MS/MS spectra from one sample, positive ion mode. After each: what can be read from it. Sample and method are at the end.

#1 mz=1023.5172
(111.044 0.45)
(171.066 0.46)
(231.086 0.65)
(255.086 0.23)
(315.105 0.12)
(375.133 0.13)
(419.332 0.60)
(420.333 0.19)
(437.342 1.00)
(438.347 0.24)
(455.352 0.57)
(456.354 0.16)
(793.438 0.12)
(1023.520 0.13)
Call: Ion formula C52H79O20+; adduct and structure open. Estimated probability 0.91. tR 5.6 min.
Peak formulas, by exact mass: m/z 111.044 C6H7O2+; m/z 171.066 C8H11O4+; m/z 231.086 C10H15O6+; m/z 255.086 C12H15O6+; m/z 419.332 C30H43O+; m/z 437.342 C30H45O2+; m/z 455.352 C30H47O3+; m/z 793.438 C42H65O14+; m/z 1023.520 C52H79O20+ precursor

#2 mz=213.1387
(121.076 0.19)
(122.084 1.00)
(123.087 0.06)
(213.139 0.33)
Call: Likely formula C14H16N2 ([M+H]+, ion C14H17N2+). Estimated probability 1.00. tR 5.7 min.
Ranked candidates for C14H16N2 [M+H]+: 3,5-dimethyl-2-(2-phenylethyl)pyrazine, Cc1cnc(CCc2ccccc2)c(C)n1, p=0.09; 2,5-dimethyl-3-(2-phenylethyl)pyrazine, Cc1cnc(C)c(CCc2ccccc2)n1 (in silico), p=0.03; something else, p=0.88
Peak formulas, by exact mass: m/z 121.076 C7H9N2+; m/z 122.084 C7H10N2+•; m/z 213.139 C14H17N2+ precursor

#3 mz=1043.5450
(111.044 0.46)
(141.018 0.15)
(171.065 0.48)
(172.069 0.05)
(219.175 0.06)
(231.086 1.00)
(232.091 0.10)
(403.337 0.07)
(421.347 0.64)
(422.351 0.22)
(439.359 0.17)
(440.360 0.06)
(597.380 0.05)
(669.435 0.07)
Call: Likely formula C52H82O21 ([M+H]+, ion C52H83O21+). Class: Prenol lipids. Estimated probability 0.97. tR 5.9 min.
Peak formulas, by exact mass: m/z 111.044 C6H7O2+; m/z 141.018 C6H5O4+; m/z 171.065 C8H11O4+; m/z 219.175 C15H23O+; m/z 231.086 C10H15O6+; m/z 403.337 C30H43+; m/z 421.347 C30H45O+; m/z 597.380 C36H53O7+; m/z 669.435 C40H61O8+

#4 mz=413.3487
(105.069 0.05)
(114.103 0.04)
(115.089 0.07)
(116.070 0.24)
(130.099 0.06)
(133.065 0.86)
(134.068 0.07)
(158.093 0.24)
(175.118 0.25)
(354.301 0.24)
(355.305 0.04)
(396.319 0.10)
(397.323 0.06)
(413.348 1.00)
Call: C16:0 N-Acyl Arginine, CCCCCCCCCCCCCCCC(=O)NC(CCCN=C(N)N)C(=O)O or a close isomer (C22H44N4O3, [M+H]+). Class: Carboxylic acids and derivatives. Estimated probability 0.90. tR 6.9 min.
Ranked candidates for C22H44N4O3 [M+H]+: C16:0 N-Acyl Arginine, CCCCCCCCCCCCCCCC(=O)NC(CCCN=C(N)N)C(=O)O, p=0.38; something else, p=0.62
Peak formulas, by exact mass: m/z 114.103 C5H12N3+; m/z 116.070 C5H10NO2+; m/z 133.065 C9H9O+; m/z 158.093 C6H12N3O2+; m/z 354.301 C21H40NO3+; m/z 413.348 C22H45N4O3+ precursor

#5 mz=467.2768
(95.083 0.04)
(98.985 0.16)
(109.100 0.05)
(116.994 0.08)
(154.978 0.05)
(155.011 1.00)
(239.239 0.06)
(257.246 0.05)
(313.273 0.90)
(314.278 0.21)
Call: Ion formula C22H44O8P+; adduct and structure open. Estimated probability 0.95. tR 7.1 min.
Peak formulas, by exact mass: m/z 98.985 H4O4P+; m/z 155.011 C3H8O5P+; m/z 313.273 C19H37O3+

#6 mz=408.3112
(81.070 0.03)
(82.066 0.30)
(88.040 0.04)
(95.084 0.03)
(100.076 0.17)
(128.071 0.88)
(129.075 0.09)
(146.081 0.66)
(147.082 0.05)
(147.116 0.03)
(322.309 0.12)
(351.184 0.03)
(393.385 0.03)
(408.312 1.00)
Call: Likely formula C24H41NO4 ([M+H]+, ion C24H42NO4+). Class: Carboxylic acids and derivatives. Estimated probability 0.95. tR 7.3 min.
Ranked candidates for C24H41NO4 [M+H]+: CCCCCC=CCC=CCCCCCCCC(=O)OC1CC(C(=O)O)N(C)C1 (in silico), p=0.12; something else, p=0.88
Peak formulas, by exact mass: m/z 82.066 C5H8N+; m/z 88.040 C3H6NO2+; m/z 100.076 C5H10NO+; m/z 128.071 C6H10NO2+; m/z 146.081 C6H12NO3+; m/z 408.312 C24H42NO4+ precursor

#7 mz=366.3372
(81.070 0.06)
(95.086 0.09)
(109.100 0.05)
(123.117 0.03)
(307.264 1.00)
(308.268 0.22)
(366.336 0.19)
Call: Likely formula C23H44NO2 ([M]+, ion C23H44NO2+). Estimated probability 0.91. tR 7.4 min.
Peak formulas, by exact mass: m/z 81.070 C6H9+; m/z 95.086 C7H11+; m/z 109.100 C8H13+; m/z 307.264 C20H35O2+; m/z 366.336 C23H44NO2+ precursor

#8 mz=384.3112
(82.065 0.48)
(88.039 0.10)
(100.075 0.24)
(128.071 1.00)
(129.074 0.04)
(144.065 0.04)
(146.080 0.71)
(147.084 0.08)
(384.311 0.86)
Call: Ion formula C22H42NO4+; adduct and structure open. Class: Carboxylic acids and derivatives. Estimated probability 1.00. tR 7.6 min.
Peak formulas, by exact mass: m/z 82.065 C5H8N+; m/z 88.039 C3H6NO2+; m/z 100.075 C5H10NO+; m/z 128.071 C6H10NO2+; m/z 146.080 C6H12NO3+; m/z 384.311 C22H42NO4+ precursor

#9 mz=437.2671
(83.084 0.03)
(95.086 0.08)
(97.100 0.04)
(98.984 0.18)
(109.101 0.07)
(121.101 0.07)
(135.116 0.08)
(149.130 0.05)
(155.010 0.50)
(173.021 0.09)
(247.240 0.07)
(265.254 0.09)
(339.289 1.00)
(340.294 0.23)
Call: C21H41O7P, seen as [M+H]+: LPA 18:1. (lysophosphatidic acid). tR 7.6 min.
Peak formulas, by exact mass: m/z 95.086 C7H11+; m/z 97.100 C7H13+; m/z 98.984 H4O4P+; m/z 109.101 C8H13+; m/z 121.101 C9H13+; m/z 135.116 C10H15+; m/z 155.010 C3H8O5P+; m/z 173.021 C3H10O6P+; m/z 339.289 C21H39O3+

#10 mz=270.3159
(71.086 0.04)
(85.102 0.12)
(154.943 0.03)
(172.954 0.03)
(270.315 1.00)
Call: Ion formula C18H40N+; adduct and structure open. Class: Organonitrogen compounds. Estimated probability 1.00. tR 8.0 min.
Peak formulas, by exact mass: m/z 71.086 C5H11+; m/z 85.102 C6H13+; m/z 270.315 C18H40N+ precursor

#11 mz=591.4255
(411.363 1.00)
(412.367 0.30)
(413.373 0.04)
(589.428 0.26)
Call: Likely formula C35H58O7 ([M+H]+, ion C35H59O7+). Estimated probability 0.95. tR 8.5 min.
Ranked candidates for C35H58O7 [M+H]+: CCC(CCC(C)C1CCC2C3C(=O)C=C4CC(OC5OC(CO)C(O)C(O)C5O)CCC4(C)C3CCC12C)C(C)C, p=0.47; something else, p=0.53
Peak formulas, by exact mass: m/z 411.363 C29H47O+

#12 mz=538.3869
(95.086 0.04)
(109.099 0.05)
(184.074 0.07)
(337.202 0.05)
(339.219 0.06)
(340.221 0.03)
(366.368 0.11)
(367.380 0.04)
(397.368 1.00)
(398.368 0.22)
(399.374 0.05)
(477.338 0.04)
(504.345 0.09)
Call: Ion formula C27H57NO7P+; adduct and structure open. Class: Glycerophospholipids. Estimated probability 1.00. tR 8.9 min.
Peak formulas, by exact mass: m/z 95.086 C7H11+; m/z 184.074 C5H15NO4P+; m/z 397.368 C25H49O3+; m/z 504.345 C26H51NO6P+

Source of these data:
Source given for the study: food metagenome
Acquired on: maXis
Preparation in this study: Global FoodOmics ethanol extraction; C18 reversed-phase UHPLC; Bruker maXis Impact QTOF, positive polarity data-dependent LC-MS/MS.
Food type: Peanut_butter_reduced_sugar
Extract: ethanol
Material: peanut butter
Method: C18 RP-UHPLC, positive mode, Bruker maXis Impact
Setting: food
Dataset: GFOP - Food subset - Ion Identity Networking
Keywords: GFOP, Food, FoodOmics, untargeted metabolomics
